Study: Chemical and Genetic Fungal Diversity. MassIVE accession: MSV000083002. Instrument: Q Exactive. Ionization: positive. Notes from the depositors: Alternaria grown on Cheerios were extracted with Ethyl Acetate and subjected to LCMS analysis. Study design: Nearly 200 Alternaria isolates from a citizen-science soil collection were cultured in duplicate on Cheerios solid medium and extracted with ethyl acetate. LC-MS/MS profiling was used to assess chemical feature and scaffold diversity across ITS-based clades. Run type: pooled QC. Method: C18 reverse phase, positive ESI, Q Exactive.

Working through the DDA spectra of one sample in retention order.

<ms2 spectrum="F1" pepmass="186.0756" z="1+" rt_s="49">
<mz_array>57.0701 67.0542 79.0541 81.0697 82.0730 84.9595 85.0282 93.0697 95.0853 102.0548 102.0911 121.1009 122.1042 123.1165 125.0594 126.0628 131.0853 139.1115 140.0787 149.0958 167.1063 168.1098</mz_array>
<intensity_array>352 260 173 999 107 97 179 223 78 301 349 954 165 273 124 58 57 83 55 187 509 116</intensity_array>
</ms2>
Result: Ion formula C8H12NO4+; adduct and structure open. (p = 0.93).
Peaks:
- 57.0701: C4H9+
- 67.0542: C5H7+
- 79.0541: C6H7+
- 81.0697: C6H9+
- 85.0282: C4H5O2+
- 93.0697: C7H9+
- 95.0853: C7H11+
- 102.0548: C4H8NO2+
- 102.0911: C5H12NO+
- 125.0594: C7H9O2+

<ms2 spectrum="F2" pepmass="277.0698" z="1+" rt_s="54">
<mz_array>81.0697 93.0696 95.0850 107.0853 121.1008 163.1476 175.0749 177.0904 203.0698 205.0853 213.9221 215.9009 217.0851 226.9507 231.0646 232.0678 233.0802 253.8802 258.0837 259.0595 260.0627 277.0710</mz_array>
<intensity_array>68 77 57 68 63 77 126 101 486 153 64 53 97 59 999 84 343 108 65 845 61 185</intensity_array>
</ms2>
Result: Ion C14H13O6+, likely [M+H]+ of C14H12O6; structure open. (p = 0.96).
Peaks:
- 81.0697: C6H9+
- 93.0696: C7H9+
- 175.0749: C11H11O2+
- 177.0904: C11H13O2+
- 203.0698: C12H11O3+
- 205.0853: C12H13O3+
- 231.0646: C13H11O4+
- 233.0802: C13H13O4+
- 259.0595: C14H11O5+
- 277.0710: C14H13O6+ precursor

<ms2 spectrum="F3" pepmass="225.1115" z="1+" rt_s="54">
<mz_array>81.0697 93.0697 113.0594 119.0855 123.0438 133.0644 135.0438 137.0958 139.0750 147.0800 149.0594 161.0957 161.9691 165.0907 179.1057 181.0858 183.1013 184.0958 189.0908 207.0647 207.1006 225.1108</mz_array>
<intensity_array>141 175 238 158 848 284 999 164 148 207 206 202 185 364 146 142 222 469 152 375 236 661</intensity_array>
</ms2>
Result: Ion C12H17O4+, likely [M+H]+ of C12H16O4; structure open. (p = 0.92).
Peaks:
- 81.0697: C6H9+
- 93.0697: C7H9+
- 113.0594: C6H9O2+
- 119.0855: C9H11+
- 123.0438: C7H7O2+
- 133.0644: C9H9O+
- 135.0438: C8H7O2+
- 137.0958: C9H13O+
- 139.0750: C8H11O2+
- 147.0800: C10H11O+
- 149.0594: C9H9O2+
- 161.0957: C11H13O+
- 165.0907: C10H13O2+
- 179.1057: C11H15O2+
- 181.0858: C10H13O3+
- 183.1013: C10H15O3+
- 189.0908: C12H13O2+
- 207.1006: C12H15O3+
- 225.1108: C12H17O4+ precursor

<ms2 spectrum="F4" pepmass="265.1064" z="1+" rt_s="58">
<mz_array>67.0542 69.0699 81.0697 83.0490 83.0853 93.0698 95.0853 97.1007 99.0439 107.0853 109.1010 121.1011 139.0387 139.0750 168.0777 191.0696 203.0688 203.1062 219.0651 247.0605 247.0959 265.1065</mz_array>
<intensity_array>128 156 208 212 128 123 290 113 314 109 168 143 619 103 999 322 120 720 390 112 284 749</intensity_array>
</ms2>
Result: Ion formula C14H17O5+; adduct and structure open. (p = 1.00).
Peaks:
- 67.0542: C5H7+
- 69.0699: C5H9+
- 81.0697: C6H9+
- 83.0490: C5H7O+
- 83.0853: C6H11+
- 93.0698: C7H9+
- 95.0853: C7H11+
- 97.1007: C7H13+
- 99.0439: C5H7O2+
- 107.0853: C8H11+
- 109.1010: C8H13+
- 121.1011: C9H13+
- 139.0387: C7H7O3+
- 139.0750: C8H11O2+
- 168.0777: C9H12O3+•
- 191.0696: C11H11O3+
- 203.0688: C12H11O3+
- 203.1062: C13H15O2+
- 219.0651: C12H11O4+
- 247.0959: C14H15O4+
- 265.1065: C14H17O5+ precursor

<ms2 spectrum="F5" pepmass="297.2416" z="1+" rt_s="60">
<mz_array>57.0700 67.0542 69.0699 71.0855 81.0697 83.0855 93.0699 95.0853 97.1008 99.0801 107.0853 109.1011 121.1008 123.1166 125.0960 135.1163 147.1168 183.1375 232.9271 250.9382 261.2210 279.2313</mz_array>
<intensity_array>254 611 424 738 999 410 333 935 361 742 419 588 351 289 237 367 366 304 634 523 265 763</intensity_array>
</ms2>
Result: Ion formula C18H33O3+; adduct and structure open. (p = 1.00).
Peaks:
- 57.0700: C4H9+
- 67.0542: C5H7+
- 69.0699: C5H9+
- 71.0855: C5H11+
- 81.0697: C6H9+
- 83.0855: C6H11+
- 93.0699: C7H9+
- 95.0853: C7H11+
- 97.1008: C7H13+
- 99.0801: C6H11O+
- 107.0853: C8H11+
- 109.1011: C8H13+
- 121.1008: C9H13+
- 123.1166: C9H15+
- 125.0960: C8H13O+
- 135.1163: C10H15+
- 147.1168: C11H15+
- 183.1375: C11H19O2+
- 261.2210: C18H29O+
- 279.2313: C18H31O2+
